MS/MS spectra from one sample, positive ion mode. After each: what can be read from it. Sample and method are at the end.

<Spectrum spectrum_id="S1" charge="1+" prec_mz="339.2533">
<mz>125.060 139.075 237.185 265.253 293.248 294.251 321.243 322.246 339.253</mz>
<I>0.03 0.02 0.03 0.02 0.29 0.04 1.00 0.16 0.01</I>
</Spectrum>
C20H35O4+; most likely C20H34O4 as [M+H]+. No structure assigned. Estimated probability 0.99. Eluted at 7.6 min.
Fragment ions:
m/z 339.253 precursor
m/z 321.243 C20H33O3+
m/z 293.248 C19H33O2+
Ranked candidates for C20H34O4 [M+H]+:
3-(1-hydroxydodecylidene)-6-propyloxane-2,4-dione, CCCCCCCCCCCC(O)=C1C(=O)CC(CCC)OC1=O: 29%
none of these: 71%

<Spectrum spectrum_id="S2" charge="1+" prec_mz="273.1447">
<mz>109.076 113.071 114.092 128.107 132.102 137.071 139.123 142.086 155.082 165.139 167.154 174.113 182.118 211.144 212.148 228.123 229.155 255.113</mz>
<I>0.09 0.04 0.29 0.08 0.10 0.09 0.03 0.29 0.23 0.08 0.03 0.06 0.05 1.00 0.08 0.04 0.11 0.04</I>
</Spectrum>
C12H21N2O5+; most likely C12H20N2O5 as [M+H]+. No structure assigned. Likely class: Carboxylic acids and derivatives. Estimated probability 0.74. Eluted at 2.3 min.
Fragment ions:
m/z 229.155 C11H21N2O3+
m/z 211.144 C11H19N2O2+
m/z 182.118 C10H16NO2+
m/z 174.113 C8H16NO3+
m/z 165.139 C10H17N2+
m/z 155.082 C7H11N2O2+
m/z 142.086 C7H12NO2+
m/z 137.071 C7H9N2O+
m/z 132.102 C6H14NO2+
m/z 128.107 C7H14NO+
m/z 114.092 C6H12NO+
m/z 113.071 C5H9N2O+
m/z 109.076 C6H9N2+

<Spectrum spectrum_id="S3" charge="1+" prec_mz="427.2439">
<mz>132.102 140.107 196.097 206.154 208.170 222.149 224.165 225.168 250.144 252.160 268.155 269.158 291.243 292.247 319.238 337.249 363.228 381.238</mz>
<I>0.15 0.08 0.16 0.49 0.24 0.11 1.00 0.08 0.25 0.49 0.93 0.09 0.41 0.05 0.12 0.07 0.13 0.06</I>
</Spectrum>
C21H35N2O7+; most likely C21H34N2O7 as [M+H]+. No structure assigned. Estimated probability 0.94. Eluted at 5.1 min.
Fragment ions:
m/z 381.238 C20H33N2O5+
m/z 363.228 C20H31N2O4+
m/z 337.249 C19H33N2O3+
m/z 319.238 C19H31N2O2+
m/z 291.243 C18H31N2O+
m/z 268.155 C14H22NO4+
m/z 252.160 C14H22NO3+
m/z 250.144 C14H20NO3+
m/z 224.165 C13H22NO2+
m/z 222.149 C13H20NO2+
m/z 208.170 C13H22NO+
m/z 206.154 C13H20NO+
m/z 196.097 C10H14NO3+
m/z 140.107 C8H14NO+
m/z 132.102 C6H14NO2+

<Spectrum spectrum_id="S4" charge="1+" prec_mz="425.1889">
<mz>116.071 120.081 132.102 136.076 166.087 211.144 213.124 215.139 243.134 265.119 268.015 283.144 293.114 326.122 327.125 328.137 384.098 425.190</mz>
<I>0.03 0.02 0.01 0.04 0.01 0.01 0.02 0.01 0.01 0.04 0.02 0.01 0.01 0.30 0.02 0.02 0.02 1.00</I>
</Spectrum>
C18H30N2NaO8+; most likely C18H30N2O8 as [M+Na]+. No structure assigned. Likely class: Carboxylic acids and derivatives. This ion alone may not settle the call. Estimated probability 0.91. Eluted at 2.4 min.
Fragment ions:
m/z 425.190 precursor
m/z 328.137 C13H23NNaO7+
m/z 326.122 C13H21NNaO7+
m/z 265.119 C13H17N2O4+
m/z 215.139 C10H19N2O3+
m/z 213.124 C10H17N2O3+
m/z 136.076 C8H10NO+
m/z 120.081 C8H10N+
m/z 116.071 C5H10NO2+

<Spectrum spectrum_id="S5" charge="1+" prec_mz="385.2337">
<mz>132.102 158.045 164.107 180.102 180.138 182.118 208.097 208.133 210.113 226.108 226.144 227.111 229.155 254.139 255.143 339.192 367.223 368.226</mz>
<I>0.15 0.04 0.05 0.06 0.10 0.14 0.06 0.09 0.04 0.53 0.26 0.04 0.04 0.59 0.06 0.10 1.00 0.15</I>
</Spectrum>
C19H33N2O6+; most likely C19H32N2O6 as [M+H]+. No structure assigned. Likely class: Carboxylic acids and derivatives. Estimated probability 0.97. Eluted at 4.5 min.
Fragment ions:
m/z 367.223 C19H31N2O5+
m/z 339.192 C17H27N2O5+
m/z 254.139 C13H20NO4+
m/z 229.155 C11H21N2O3+
m/z 226.144 C12H20NO3+
m/z 226.108 C11H16NO4+
m/z 208.133 C12H18NO2+
m/z 208.097 C11H14NO3+
m/z 182.118 C10H16NO2+
m/z 180.138 C11H18NO+
m/z 180.102 C10H14NO2+
m/z 164.107 C10H14NO+
m/z 132.102 C6H14NO2+

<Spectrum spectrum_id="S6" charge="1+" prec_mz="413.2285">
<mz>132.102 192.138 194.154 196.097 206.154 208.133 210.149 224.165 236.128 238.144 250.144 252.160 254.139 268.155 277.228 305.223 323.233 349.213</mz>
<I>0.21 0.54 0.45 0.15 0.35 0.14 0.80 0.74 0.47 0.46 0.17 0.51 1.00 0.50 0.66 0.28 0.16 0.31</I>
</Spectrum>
C20H33N2O7+; most likely C20H32N2O7 as [M+H]+. No structure assigned. Likely class: Carboxylic acids and derivatives. Estimated probability 0.98. Eluted at 4.7 min.
Fragment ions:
m/z 349.213 C19H29N2O4+
m/z 323.233 C18H31N2O3+
m/z 305.223 C18H29N2O2+
m/z 277.228 C17H29N2O+
m/z 268.155 C14H22NO4+
m/z 254.139 C13H20NO4+
m/z 252.160 C14H22NO3+
m/z 250.144 C14H20NO3+
m/z 238.144 C13H20NO3+
m/z 236.128 C13H18NO3+
m/z 224.165 C13H22NO2+
m/z 210.149 C12H20NO2+
m/z 208.133 C12H18NO2+
m/z 206.154 C13H20NO+
m/z 196.097 C10H14NO3+
m/z 194.154 C12H20NO+
m/z 192.138 C12H18NO+
m/z 132.102 C6H14NO2+

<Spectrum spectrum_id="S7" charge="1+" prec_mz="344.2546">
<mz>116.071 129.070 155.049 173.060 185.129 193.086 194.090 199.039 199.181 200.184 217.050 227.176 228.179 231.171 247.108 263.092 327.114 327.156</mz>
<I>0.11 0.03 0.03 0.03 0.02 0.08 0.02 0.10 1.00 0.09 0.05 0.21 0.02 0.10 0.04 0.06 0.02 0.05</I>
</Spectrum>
C17H34N3O4+; most likely C17H33N3O4 as [M+H]+. No structure assigned. Estimated probability 0.95. Eluted at 2.4 min.
Fragment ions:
m/z 231.171 C11H23N2O3+
m/z 227.176 C12H23N2O2+
m/z 199.181 C11H23N2O+
m/z 116.071 C5H10NO2+
Ranked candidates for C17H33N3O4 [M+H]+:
Leu-Leu-Val, CC(C)CC(N)C(=O)NC(CC(C)C)C(=O)NC(C(=O)O)C(C)C: 5%
Ile-Ile-Val, CCC(C)C(N)C(=O)NC(C(=O)NC(C(=O)O)C(C)C)C(C)CC: 5%
Ile-Leu-Val, CCC(C)C(N)C(=O)NC(CC(C)C)C(=O)NC(C(=O)O)C(C)C: 4%
Leu-Ile-Val, CCC(C)C(NC(=O)C(N)CC(C)C)C(=O)NC(C(=O)O)C(C)C: 3%
none of these: 83%

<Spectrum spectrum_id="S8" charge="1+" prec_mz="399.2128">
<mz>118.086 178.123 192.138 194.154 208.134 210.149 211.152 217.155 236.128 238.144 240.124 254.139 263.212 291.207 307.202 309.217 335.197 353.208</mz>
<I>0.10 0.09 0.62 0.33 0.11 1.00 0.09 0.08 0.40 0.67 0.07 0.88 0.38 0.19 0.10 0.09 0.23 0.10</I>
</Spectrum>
Ion formula probably C19H31N2O7+. Estimated probability 0.85. Eluted at 4.2 min.
Fragment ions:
m/z 353.208 C18H29N2O5+
m/z 335.197 C18H27N2O4+
m/z 309.217 C17H29N2O3+
m/z 307.202 C17H27N2O3+
m/z 291.207 C17H27N2O2+
m/z 263.212 C16H27N2O+
m/z 254.139 C13H20NO4+
m/z 240.124 C12H18NO4+
m/z 238.144 C13H20NO3+
m/z 236.128 C13H18NO3+
m/z 217.155 C10H21N2O3+
m/z 210.149 C12H20NO2+
m/z 208.134 C12H18NO2+
m/z 194.154 C12H20NO+
m/z 192.138 C12H18NO+
m/z 178.123 C11H16NO+
m/z 118.086 C5H12NO2+

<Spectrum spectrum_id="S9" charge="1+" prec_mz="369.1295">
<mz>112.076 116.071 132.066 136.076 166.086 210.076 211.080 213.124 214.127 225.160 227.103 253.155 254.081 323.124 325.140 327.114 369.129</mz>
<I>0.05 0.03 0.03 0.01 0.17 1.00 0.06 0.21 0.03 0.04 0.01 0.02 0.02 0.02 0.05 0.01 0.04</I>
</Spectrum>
Ion formula probably C16H21N2O8+. This ion alone may not settle the call. Estimated probability 0.75. Eluted at 2.4 min.
Fragment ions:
m/z 369.129 precursor
m/z 325.140 C15H21N2O6+
m/z 213.124 C10H17N2O3+
m/z 210.076 C10H12NO4+
m/z 166.086 C9H12NO2+
m/z 112.076 C6H10NO+

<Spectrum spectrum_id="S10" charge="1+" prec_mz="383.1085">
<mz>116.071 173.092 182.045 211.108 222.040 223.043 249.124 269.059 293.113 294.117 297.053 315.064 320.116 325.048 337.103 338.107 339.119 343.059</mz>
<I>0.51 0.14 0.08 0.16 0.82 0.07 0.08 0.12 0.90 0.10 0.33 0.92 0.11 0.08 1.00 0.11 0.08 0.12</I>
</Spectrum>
C16H19N2O9+; most likely C16H18N2O9 as [M+H]+. No structure assigned. Likely class: Carboxylic acids and derivatives. Estimated probability 0.92. Eluted at 2.1 min.
Fragment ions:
m/z 339.119 C15H19N2O7+
m/z 337.103 C15H17N2O7+
m/z 293.113 C14H17N2O5+
m/z 249.124 C13H17N2O3+
m/z 222.040 C10H8NO5+
m/z 211.108 C10H15N2O3+
m/z 182.045 C8H8NO4+
m/z 173.092 C7H13N2O3+
m/z 116.071 C5H10NO2+

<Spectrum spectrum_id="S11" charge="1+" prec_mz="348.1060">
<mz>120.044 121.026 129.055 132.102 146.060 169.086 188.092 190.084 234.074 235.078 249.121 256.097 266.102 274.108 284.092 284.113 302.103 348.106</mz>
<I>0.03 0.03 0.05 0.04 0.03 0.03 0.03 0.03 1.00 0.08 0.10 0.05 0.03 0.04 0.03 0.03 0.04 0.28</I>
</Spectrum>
C15H19NNaO7+; most likely C15H19NO7 as [M+Na]+. No structure assigned. Likely class: Benzene and substituted derivatives. This ion alone may not settle the call. Estimated probability 0.93. Eluted at 3.1 min.
Fragment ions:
m/z 348.106 precursor
m/z 256.097 C15H14NO3+
m/z 234.074 C10H13NNaO4+
m/z 132.102 C6H14NO2+
m/z 129.055 C6H9O3+

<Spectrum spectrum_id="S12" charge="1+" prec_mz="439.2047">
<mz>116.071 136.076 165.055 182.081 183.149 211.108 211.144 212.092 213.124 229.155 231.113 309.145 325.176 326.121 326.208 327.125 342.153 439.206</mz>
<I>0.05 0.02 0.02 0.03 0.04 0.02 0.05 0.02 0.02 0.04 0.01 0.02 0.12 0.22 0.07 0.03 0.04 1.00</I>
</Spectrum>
C19H32N2NaO8+; most likely C19H32N2O8 as [M+Na]+. No structure assigned. Likely class: Carboxylic acids and derivatives. This ion alone may not settle the call. Estimated probability 0.93. Eluted at 3.1 min.
Fragment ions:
m/z 439.206 precursor
m/z 342.153 C14H25NNaO7+
m/z 326.121 C13H21NNaO7+
m/z 325.176 C16H25N2O5+
m/z 309.145 C15H21N2O5+
m/z 231.113 C13H15N2O2+
m/z 229.155 C11H21N2O3+
m/z 213.124 C10H17N2O3+
m/z 212.092 C10H14NO4+
m/z 211.144 C11H19N2O2+
m/z 211.108 C10H15N2O3+
m/z 183.149 C10H19N2O+
m/z 182.081 C9H12NO3+
m/z 165.055 C9H9O3+
m/z 136.076 C8H10NO+
m/z 116.071 C5H10NO2+

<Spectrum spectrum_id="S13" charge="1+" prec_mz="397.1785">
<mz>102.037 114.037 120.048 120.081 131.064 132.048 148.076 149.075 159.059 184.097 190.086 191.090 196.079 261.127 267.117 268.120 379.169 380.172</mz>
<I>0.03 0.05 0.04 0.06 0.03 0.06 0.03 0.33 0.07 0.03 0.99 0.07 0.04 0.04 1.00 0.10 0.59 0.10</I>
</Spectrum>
C19H29N2O5S+; most likely C19H28N2O5S as [M+H]+. No structure assigned. Estimated probability 0.96. Eluted at 4.1 min.
Fragment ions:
m/z 379.169 C19H27N2O4S+
m/z 267.117 C13H19N2O2S+
m/z 261.127 C11H21N2O3S+
m/z 196.079 C10H14NOS+
m/z 190.086 C11H12NO2+
m/z 159.059 C6H11N2OS+
m/z 149.075 C5H13N2OS+
m/z 132.048 C5H10NOS+
m/z 120.081 C8H10N+
m/z 114.037 C5H8NS+
Ranked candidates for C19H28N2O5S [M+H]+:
CC(C)(CO)C(O)C(=O)NCCC(=O)NCCSC(=O)Cc1ccccc1 (in silico): 21%
none of these: 79%

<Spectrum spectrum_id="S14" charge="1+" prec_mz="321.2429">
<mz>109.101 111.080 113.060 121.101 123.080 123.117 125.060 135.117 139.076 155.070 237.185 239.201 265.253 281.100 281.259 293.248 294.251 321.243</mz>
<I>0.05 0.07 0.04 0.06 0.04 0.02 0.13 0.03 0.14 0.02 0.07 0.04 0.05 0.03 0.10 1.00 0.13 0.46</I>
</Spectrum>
The ion is C20H33O3+. Estimated probability 0.98. Eluted at 7.6 min.
Fragment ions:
m/z 321.243 precursor
m/z 293.248 C19H33O2+
m/z 265.253 C18H33O+
m/z 237.185 C15H25O2+
m/z 139.076 C8H11O2+
m/z 125.060 C7H9O2+
m/z 123.080 C8H11O+
m/z 121.101 C9H13+
m/z 111.080 C7H11O+
m/z 109.101 C8H13+

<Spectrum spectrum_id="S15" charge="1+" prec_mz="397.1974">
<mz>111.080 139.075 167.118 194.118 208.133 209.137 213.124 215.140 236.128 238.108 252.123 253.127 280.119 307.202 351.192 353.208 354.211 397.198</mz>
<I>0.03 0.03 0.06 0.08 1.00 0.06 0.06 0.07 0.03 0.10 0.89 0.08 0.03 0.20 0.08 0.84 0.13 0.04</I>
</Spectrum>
C19H29N2O7+; most likely C19H28N2O7 as [M+H]+. No structure assigned. Likely class: Carboxylic acids and derivatives. Estimated probability 0.96. Eluted at 3.8 min.
Fragment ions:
m/z 397.198 precursor
m/z 353.208 C18H29N2O5+
m/z 351.192 C18H27N2O5+
m/z 307.202 C17H27N2O3+
m/z 252.123 C13H18NO4+
m/z 238.108 C12H16NO4+
m/z 215.140 C10H19N2O3+
m/z 213.124 C10H17N2O3+
m/z 208.133 C12H18NO2+
m/z 194.118 C11H16NO2+
m/z 167.118 C9H15N2O+

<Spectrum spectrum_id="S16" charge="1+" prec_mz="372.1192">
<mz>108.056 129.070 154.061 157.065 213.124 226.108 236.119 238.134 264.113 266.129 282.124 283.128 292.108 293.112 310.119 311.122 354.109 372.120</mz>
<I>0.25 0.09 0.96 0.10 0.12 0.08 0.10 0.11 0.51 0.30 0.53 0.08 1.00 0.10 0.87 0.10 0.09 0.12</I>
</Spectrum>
C18H18N3O6+; most likely C18H17N3O6 as [M+H]+. No structure assigned. Estimated probability 0.75. Eluted at 2.4 min.
Fragment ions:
m/z 372.120 precursor
m/z 354.109 C18H16N3O5+
m/z 310.119 C17H16N3O3+
m/z 292.108 C17H14N3O2+
m/z 282.124 C16H16N3O2+
m/z 266.129 C16H16N3O+
m/z 264.113 C16H14N3O+
m/z 238.134 C15H16N3+
m/z 236.119 C15H14N3+
m/z 157.065 C11H9O+
m/z 154.061 C6H8N3O2+
m/z 129.070 C10H9+
m/z 108.056 C5H6N3+

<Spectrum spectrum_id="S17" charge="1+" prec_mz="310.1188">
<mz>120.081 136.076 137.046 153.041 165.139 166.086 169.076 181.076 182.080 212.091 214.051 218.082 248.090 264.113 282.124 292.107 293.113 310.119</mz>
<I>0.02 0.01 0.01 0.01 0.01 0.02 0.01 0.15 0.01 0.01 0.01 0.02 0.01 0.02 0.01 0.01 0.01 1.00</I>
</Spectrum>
Ion formula probably C17H16N3O3+. Estimated probability 0.77. Eluted at 2.4 min.
Fragment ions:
m/z 310.119 precursor
m/z 282.124 C16H16N3O2+
m/z 264.113 C16H14N3O+
m/z 218.082 C12H12NO3+
m/z 214.051 C12H8NO3+
m/z 181.076 C12H9N2+
m/z 169.076 C11H9N2+
m/z 166.086 C9H12NO2+
m/z 136.076 C8H10NO+
m/z 120.081 C8H10N+

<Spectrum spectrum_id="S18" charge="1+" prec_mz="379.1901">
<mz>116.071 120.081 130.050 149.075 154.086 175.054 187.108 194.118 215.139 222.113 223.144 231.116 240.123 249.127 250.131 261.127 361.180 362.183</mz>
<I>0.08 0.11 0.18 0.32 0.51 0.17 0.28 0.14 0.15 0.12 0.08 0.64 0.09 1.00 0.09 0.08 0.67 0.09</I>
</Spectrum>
C16H31N2O6S+; most likely C16H30N2O6S as [M+H]+. No structure assigned. Estimated probability 0.92. Eluted at 2.5 min.
Fragment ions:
m/z 361.180 C16H29N2O5S+
m/z 261.127 C11H21N2O3S+
m/z 249.127 C10H21N2O3S+
m/z 240.123 C12H18NO4+
m/z 231.116 C10H19N2O2S+
m/z 223.144 C12H19N2O2+
m/z 215.139 C10H19N2O3+
m/z 194.118 C11H16NO2+
m/z 187.108 C8H15N2O3+
m/z 154.086 C8H12NO2+
m/z 149.075 C5H13N2OS+
m/z 130.050 C5H8NO3+
m/z 120.081 C8H10N+
m/z 116.071 C5H10NO2+

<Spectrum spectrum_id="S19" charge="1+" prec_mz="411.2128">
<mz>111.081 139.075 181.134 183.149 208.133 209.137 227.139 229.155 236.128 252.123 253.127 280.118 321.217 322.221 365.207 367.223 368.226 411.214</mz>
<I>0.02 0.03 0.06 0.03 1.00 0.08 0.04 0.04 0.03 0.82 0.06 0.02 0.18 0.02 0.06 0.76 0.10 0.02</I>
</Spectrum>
C20H31N2O7+; most likely C20H30N2O7 as [M+H]+. No structure assigned. Likely class: Carboxylic acids and derivatives. Estimated probability 0.96. Eluted at 4.3 min.
Fragment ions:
m/z 411.214 precursor
m/z 367.223 C19H31N2O5+
m/z 365.207 C19H29N2O5+
m/z 321.217 C18H29N2O3+
m/z 252.123 C13H18NO4+
m/z 229.155 C11H21N2O3+
m/z 208.133 C12H18NO2+
m/z 181.134 C10H17N2O+

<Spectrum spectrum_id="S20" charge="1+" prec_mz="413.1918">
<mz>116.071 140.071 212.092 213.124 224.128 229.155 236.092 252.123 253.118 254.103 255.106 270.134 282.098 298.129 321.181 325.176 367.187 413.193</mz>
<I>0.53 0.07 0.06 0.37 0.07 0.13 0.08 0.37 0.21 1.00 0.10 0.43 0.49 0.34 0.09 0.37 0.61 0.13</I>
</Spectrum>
C19H29N2O8+; most likely C19H28N2O8 as [M+H]+. No structure assigned. Likely class: Carboxylic acids and derivatives. Estimated probability 0.86. Eluted at 3.1 min.
Fragment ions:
m/z 413.193 precursor
m/z 367.187 C18H27N2O6+
m/z 325.176 C16H25N2O5+
m/z 321.181 C17H25N2O4+
m/z 298.129 C14H20NO6+
m/z 282.098 C13H16NO6+
m/z 270.134 C13H20NO5+
m/z 254.103 C12H16NO5+
m/z 253.118 C12H17N2O4+
m/z 252.123 C13H18NO4+
m/z 236.092 C12H14NO4+
m/z 229.155 C11H21N2O3+
m/z 224.128 C12H18NO3+
m/z 213.124 C10H17N2O3+
m/z 212.092 C10H14NO4+
m/z 140.071 C7H10NO2+
m/z 116.071 C5H10NO2+

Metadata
Source: Pseudomonas sp. GM74
Acquired on: Q Exactive
This injection: strain: Pseudomonas sp. GM74; extract: methanol-water (1:1); material: culture supernatant; method: C18 reverse phase, positive mode, Q Exactive; medium: R2A
Project: Populus trees 153 microbial isolates
Tags: Populus tree, Plant-microbiome
